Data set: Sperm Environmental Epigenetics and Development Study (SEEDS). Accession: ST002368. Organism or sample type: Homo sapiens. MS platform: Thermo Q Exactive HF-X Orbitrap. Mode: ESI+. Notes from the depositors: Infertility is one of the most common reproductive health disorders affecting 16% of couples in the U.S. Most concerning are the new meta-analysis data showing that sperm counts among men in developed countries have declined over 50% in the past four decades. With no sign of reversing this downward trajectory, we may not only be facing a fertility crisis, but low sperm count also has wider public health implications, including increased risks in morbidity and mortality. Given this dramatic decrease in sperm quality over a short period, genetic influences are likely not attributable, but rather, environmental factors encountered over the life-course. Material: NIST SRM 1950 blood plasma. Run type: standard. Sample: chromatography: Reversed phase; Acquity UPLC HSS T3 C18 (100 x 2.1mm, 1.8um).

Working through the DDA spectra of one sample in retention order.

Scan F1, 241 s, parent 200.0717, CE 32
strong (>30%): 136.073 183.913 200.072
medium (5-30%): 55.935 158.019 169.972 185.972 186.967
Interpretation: Unknown.

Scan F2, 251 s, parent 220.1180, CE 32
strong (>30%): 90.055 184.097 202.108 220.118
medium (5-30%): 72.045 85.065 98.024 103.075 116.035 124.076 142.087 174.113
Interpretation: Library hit: pantothenic acid; C9H17NO5; [M+H]+; CC(C)(CO)C(O)C(=O)NCCC(=O)O. Compound class: Organic oxygen compounds / Organooxygen compounds.
Peak formulas, by exact mass: 72.045 = C3H6NO+; 85.065 = C5H9O+; 90.055 = C3H8NO2+; 98.024 = C4H4NO2+; 103.075 = C5H11O2+ (piece *C(O)C(C)(C)CO); 116.035 = C4H6NO3+ (piece *C(=O)NCCC(=O)O); 124.076 = C7H10NO+ loss of C2H8O4; 142.087 = C7H12NO2+ loss of C2H6O3; 174.113 = C8H16NO3+ loss of CH2O2; 184.097 = C9H14NO3+ loss of 2 H2O; 202.108 = C9H16NO4+ loss of H2O; 220.118 = precursor

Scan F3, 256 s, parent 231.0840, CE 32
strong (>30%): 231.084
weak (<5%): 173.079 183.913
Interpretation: Composition C8H16NaO6+; not identified further.
Peak formulas, by exact mass: 173.079 = C6H14NaO4+ loss of C2H2O2; 231.084 = precursor

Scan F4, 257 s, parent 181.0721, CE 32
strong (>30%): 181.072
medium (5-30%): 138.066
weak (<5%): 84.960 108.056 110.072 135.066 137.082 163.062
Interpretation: Neutral formula C7H8N4O2 ([M+H]+); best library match Theobromine, SMILES Cn1cnc2c1c(O)nc(=O)n2C. (Organoheterocyclic compounds / Imidazopyrimidines).
Peak formulas, by exact mass: 108.056 = C5H6N3+ loss of C2H3NO2; 110.072 = C5H8N3+ loss of C2HNO2; 135.066 = C6H7N4+ loss of CH2O2; 137.082 = C6H9N4+ loss of CO2; 138.066 = C6H8N3O+ loss of HNCO; 163.062 = C7H7N4O+ loss of H2O; 181.072 = precursor

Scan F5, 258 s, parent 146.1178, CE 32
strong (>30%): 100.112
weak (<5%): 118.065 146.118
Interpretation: Composition C7H16NO2+; not identified further. Likely class: Carboxylic acids and derivatives.
Peak formulas, by exact mass: 100.112 = C6H14N+ loss of CH2O2; 146.118 = precursor

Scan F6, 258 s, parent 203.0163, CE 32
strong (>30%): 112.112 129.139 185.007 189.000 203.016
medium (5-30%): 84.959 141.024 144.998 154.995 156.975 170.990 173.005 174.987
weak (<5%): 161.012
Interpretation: Composition C5H8NaO7+; not identified further.
Peak formulas, by exact mass: 154.995 = C4H4NaO5+ loss of CH4O2; 156.975 = C3H2NaO6+ loss of C2H6O; 170.990 = C4H4NaO6+ loss of CH4O; 189.000 = C4H6NaO7+ loss of CH2; 203.016 = precursor
Possible structures for C5H8O7 [M+Na]+ (probability): 0.30 arabinaric acid, O=C(O)C(O)C(O)C(O)C(=O)O; 0.04 COOC(C(=O)O)C(O)C(=O)O (in silico); 0.03 2,3-dihydroxy-4-methylperoxy-4-oxobutanoic acid, COOC(=O)C(O)C(O)C(=O)O; 0.03 COC(O)(C(=O)O)C(O)C(=O)O (in silico); 0.60 none of these

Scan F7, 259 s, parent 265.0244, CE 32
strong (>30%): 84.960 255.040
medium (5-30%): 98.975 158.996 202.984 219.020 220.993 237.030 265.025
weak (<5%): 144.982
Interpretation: Not annotated.

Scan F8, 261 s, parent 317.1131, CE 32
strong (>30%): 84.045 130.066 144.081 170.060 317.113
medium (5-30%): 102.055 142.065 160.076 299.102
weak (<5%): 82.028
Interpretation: Composition C16H17N2O5+; not identified further. Likely class: Carboxylic acids and derivatives.
Peak formulas, by exact mass: 82.028 = C4H4NO+; 84.045 = C4H6NO+; 102.055 = C4H8NO2+; 130.066 = C9H8N+; 142.065 = C10H8N+; 144.081 = C10H10N+; 160.076 = C10H10NO+; 170.060 = C11H8NO+; 299.102 = C16H15N2O4+ loss of H2O; 317.113 = precursor

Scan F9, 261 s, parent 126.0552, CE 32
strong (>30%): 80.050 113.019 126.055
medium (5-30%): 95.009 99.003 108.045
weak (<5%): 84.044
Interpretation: Composition C6H8NO2+; not identified further.
Peak formulas, by exact mass: 80.050 = C5H6N+ loss of CH2O2; 84.044 = C4H6NO+ loss of C2H2O; 108.045 = C6H6NO+ loss of H2O; 126.055 = precursor

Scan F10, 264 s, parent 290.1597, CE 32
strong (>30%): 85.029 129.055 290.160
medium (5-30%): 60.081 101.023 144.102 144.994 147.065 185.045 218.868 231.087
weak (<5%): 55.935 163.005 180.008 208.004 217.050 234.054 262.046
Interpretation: Level 3: CAR 6:1;O2 | C13H23NO6 | [M+H]+. Only the carbons, unsaturation and extra oxygens of the chain are known.
Peak formulas, by exact mass: 60.081 = C3H10N+; 85.029 = C4H5O2+; 101.023 = C4H5O3+; 129.055 = C6H9O3+; 144.102 = C7H14NO2+; 147.065 = C6H11O4+; 231.087 = C10H15O6+ loss of C3H9N; 290.160 = precursor

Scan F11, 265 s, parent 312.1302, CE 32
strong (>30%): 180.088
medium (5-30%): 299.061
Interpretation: Composition C12H18N5O5+; not identified further.
Peak formulas, by exact mass: 180.088 = C7H10N5O+
Possible structures for C12H17N5O5 [M+H]+ (probability): 0.14 N2,N2-Dimethylguanosine, CN(C)c1nc2c(ncn2C2OC(CO)C(O)C2O)c(=O)[nH]1; 0.86 none of these

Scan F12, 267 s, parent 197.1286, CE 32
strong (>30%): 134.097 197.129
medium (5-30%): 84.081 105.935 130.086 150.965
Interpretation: Likely formula C10H16N2O2 ([M+H]+, ion C10H17N2O2+). Likely class: Carboxylic acids and derivatives.
Peak formulas, by exact mass: 84.081 = C5H10N+; 130.086 = C6H12NO2+ loss of C4H5N; 134.097 = C9H12N+ loss of CH5NO2; 197.129 = precursor
Possible structures for C10H16N2O2 [M+H]+ (probability): 0.50 alpha-Amino-1H-pyrrole-1-hexanoic acid, NC(CCCCn1cccc1)C(=O)O; 0.03 2-amino-6-(1H-pyrrol-2-yl)hexanoic acid, NC(CCCCc1ccc[nH]1)C(=O)O; 0.47 none of these

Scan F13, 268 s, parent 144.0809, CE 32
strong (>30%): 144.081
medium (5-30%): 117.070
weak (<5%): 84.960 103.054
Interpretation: Composition C10H10N+; not identified further. Possibly formed in the source.
Peak formulas, by exact mass: 103.054 = C8H7+ loss of C2H3N; 117.070 = C9H9+ loss of HCN; 144.081 = precursor

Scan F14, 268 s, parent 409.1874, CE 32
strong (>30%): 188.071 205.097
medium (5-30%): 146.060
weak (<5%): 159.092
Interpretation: Composition C22H25N4O4+; not identified further. Likely class: Indoles and derivatives.
Peak formulas, by exact mass: 146.060 = C9H8NO+; 159.092 = C10H11N2+; 188.071 = C11H10NO2+; 205.097 = C11H13N2O2+
Possible structures for C11H12N2O2 [2M+H]+ (probability): 0.30 Tryptophan, NC(Cc1c[nH]c2ccccc12)C(=O)O; 0.70 none of these

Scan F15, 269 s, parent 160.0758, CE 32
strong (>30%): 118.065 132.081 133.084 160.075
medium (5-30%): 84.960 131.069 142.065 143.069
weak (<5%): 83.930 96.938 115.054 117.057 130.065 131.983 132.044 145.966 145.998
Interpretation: Composition C10H10NO+; not identified further. This ion alone may not settle the call.
Peak formulas, by exact mass: 115.054 = C9H7+ loss of CH3NO; 118.065 = C8H8N+ loss of C2H2O; 130.065 = C9H8N+ loss of CH2O; 132.044 = C8H6NO+ loss of C2H4; 132.081 = C9H10N+ loss of CO; 142.065 = C10H8N+ loss of H2O; 160.075 = precursor

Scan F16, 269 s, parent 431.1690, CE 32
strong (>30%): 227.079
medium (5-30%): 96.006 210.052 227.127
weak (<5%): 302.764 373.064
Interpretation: Composition C22H24N4NaO4+; not identified further.
Peak formulas, by exact mass: 96.006 = C2H3NNaO2+; 210.052 = C11H9NNaO2+; 227.079 = C11H12N2NaO2+; 227.127 = C11H16N4Na+

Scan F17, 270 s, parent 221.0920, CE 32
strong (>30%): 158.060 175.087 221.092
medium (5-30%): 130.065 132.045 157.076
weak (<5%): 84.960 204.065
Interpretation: Likely formula C11H12N2O3 ([M+H]+, ion C11H13N2O3+). Likely class: Indoles and derivatives.
Peak formulas, by exact mass: 130.065 = C9H8N+ loss of C2H5NO3; 132.045 = C8H6NO+ loss of C3H7NO2; 157.076 = C10H9N2+ loss of CH2O2 + H2O; 158.060 = C10H8NO+ loss of CH5NO2; 175.087 = C10H11N2O+ loss of CH2O2; 204.065 = C11H10NO3+ loss of NH3; 221.092 = precursor
Possible structures for C11H12N2O3 [M+H]+ (probability): 0.38 Oxindolylalanine, NC(CC1C(=O)Nc2ccccc21)C(=O)O; 0.04 O=C(O)C1CC2c3ccccc3NOC2N1; 0.04 2-(3-amino-2-oxo-3,4-dihydro-1H-quinolin-4-yl)acetic acid, NC1C(=O)Nc2ccccc2C1CC(=O)O; 0.03 O=C(O)C1CC2(O)c3ccccc3NC2N1; 0.51 none of these

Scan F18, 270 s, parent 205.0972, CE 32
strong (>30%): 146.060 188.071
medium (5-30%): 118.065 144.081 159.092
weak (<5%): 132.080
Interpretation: Level 2: Tryptophan | C11H12N2O2 | [M+H]+ | c1(CC(N)C(=O)O)c[nH]c2ccccc12 Could also be O=C(O)CNCc1c[nH]c2ccccc12. Compound class: Organoheterocyclic compounds / Indoles and derivatives.
Peak formulas, by exact mass: 118.065 = C8H8N+ loss of C3H5NO2; 132.080 = C9H10N+ loss of C2H3NO2; 144.081 = C10H10N+ loss of CH3NO2; 146.060 = C9H8NO+ loss of C2H5NO; 159.092 = C10H11N2+ loss of CH2O2; 188.071 = C11H10NO2+ loss of NH3

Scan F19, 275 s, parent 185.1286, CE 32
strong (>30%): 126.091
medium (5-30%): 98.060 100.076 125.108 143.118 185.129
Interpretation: Composition C9H17N2O2+; not identified further. Likely class: Pyrrolidines.
Peak formulas, by exact mass: 98.060 = C5H8NO+ loss of C4H9NO; 100.076 = C5H10NO+ loss of C4H7NO; 125.108 = C7H13N2+ loss of C2H4O2; 126.091 = C7H12NO+ loss of C2H5NO; 143.118 = C7H15N2O+ loss of C2H2O; 185.129 = precursor

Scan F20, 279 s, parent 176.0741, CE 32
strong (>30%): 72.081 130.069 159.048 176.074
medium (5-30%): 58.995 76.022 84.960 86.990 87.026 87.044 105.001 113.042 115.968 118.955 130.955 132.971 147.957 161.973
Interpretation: Likely formula C7H13NO2S ([M+H]+, ion C7H14NO2S+). Likely class: Carboxylic acids and derivatives.
Peak formulas, by exact mass: 58.995 = C2H3S+; 72.081 = C4H10N+; 76.022 = C2H6NS+; 86.990 = C3H3OS+ loss of C4H11NO; 87.026 = C4H7S+ loss of C3H7NO2; 87.044 = C4H7O2+ loss of C3H7NS; 105.001 = C3H5O2S+ loss of C4H9N; 113.042 = C6H9S+ loss of CH5NO2; 130.069 = C6H12NS+ loss of CH2O2; 159.048 = C7H11O2S+ loss of NH3; 176.074 = precursor
Possible structures for C7H13NO2S [M+H]+ (probability): 0.06 2-propyl-1,3-thiazolidine-4-carboxylic acid, CCCC1NC(C(=O)O)CS1; 0.05 2-propan-2-yl-1,3-thiazolidine-4-carboxylic acid, CC(C)C1NC(C(=O)O)CS1; 0.89 none of these
